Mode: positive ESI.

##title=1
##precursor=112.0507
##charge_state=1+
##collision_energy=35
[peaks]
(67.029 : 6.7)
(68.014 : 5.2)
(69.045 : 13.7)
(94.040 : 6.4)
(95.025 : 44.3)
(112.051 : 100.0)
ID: Fragments: 95.025 C4H3N2O+, 94.040 C4H4N3+, 69.045 C3H5N2+, 68.014 C3H2NO+, 67.029 C3H3N2+. Level 2: Cytosine | C4H5N3O | [M+H]+ | N=c1ccnc(O)[nH]1 No standard was run, so an isomer is possible. RT 3.1 min.

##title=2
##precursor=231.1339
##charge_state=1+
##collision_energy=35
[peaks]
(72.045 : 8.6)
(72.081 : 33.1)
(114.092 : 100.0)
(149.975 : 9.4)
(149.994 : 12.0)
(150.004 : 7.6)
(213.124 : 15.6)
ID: Fragments: 114.092 C6H12NO+, 72.081 C4H10N+. Ion C10H19N2O4+, likely [M+H]+ of C10H18N2O4; structure open. Estimated probability 0.96. RT 3.1 min.
Chance of each structure for C10H18N2O4 [M+H]+: CC(=O)NCCCCNC(=O)CCC(=O)O (in silico), p=17%; something else, p=83%

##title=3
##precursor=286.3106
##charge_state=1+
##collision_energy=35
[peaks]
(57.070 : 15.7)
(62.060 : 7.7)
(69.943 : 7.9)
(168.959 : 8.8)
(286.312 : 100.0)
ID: Assigned ions: 62.060 C2H8NO+, 57.070 C4H9+. Ion formula C18H40NO+; adduct and structure open. Estimated probability 0.98. RT 3.1 min.
Chance of each structure for C18H39NO [M+H]+: 2-hexadecoxyethanamine, CCCCCCCCCCCCCCCCOCCN, p=47%; something else, p=53%

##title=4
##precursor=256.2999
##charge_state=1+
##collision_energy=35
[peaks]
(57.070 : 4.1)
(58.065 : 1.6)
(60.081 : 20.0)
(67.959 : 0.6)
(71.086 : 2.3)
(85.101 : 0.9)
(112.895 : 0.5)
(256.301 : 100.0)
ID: Characteristic ions: 60.081 protonated trimethylamine. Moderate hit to Trimethyltetradecylammonium, CCCCCCCCCCCCCC[N+](C)(C)C; C17H38N as [M]+. The formula is firmer than the structure. Chain isomers are possible. Belongs to Organonitrogen compounds. RT 3.1 min.

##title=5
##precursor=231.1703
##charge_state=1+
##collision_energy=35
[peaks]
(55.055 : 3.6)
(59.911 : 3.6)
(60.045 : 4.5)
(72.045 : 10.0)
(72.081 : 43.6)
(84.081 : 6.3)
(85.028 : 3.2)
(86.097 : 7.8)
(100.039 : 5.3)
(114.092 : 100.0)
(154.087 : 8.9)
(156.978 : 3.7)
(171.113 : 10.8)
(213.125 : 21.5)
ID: Fragment formulas: 171.113 C8H15N2O2+, 114.092 C6H12NO+, 72.081 C4H10N+, 72.045 C3H6NO+. Ion C11H23N2O3+, likely [M+H]+ of C11H22N2O3; structure open. Estimated probability 0.95. RT 3.0 min.

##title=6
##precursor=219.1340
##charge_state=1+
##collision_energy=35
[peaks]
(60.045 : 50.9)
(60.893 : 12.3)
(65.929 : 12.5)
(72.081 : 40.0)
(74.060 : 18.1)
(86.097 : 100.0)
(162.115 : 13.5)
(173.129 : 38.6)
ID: Fragments: 86.097 C5H12N+, 72.081 C4H10N+, 60.045 C2H6NO+. Ion C9H19N2O4+, likely [M+H]+ of C9H18N2O4; structure open. Likely class: Carboxylic acids and derivatives. Estimated probability 0.96. RT 3.1 min.

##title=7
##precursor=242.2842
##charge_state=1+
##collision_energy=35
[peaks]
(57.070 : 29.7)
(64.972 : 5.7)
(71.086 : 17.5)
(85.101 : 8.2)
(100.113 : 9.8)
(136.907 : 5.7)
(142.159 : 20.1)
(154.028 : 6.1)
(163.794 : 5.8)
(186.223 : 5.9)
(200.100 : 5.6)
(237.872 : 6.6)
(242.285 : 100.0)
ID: Ion formula C16H36N+; adduct and structure open. Likely class: Organonitrogen compounds. Estimated probability 1.00. RT 3.1 min.

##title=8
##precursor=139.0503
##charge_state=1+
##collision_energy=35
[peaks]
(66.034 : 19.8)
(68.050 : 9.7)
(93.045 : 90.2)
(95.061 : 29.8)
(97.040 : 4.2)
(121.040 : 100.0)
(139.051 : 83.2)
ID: Fragment formulas: 121.040 C6H5N2O+, 95.061 C5H7N2+, 93.045 C5H5N2+, 66.034 C4H4N+. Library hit: Urocanic acid; C6H6N2O2; [M+H]+; O=C(O)C=Cc1cnc[nH]1. RT 3.0 min.

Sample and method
Organism: Vibrio cholerae
MS platform: Thermo Fusion Orbitrap
Material: bacterial cells
Method: hilic pos
Strain: N16961 background
Run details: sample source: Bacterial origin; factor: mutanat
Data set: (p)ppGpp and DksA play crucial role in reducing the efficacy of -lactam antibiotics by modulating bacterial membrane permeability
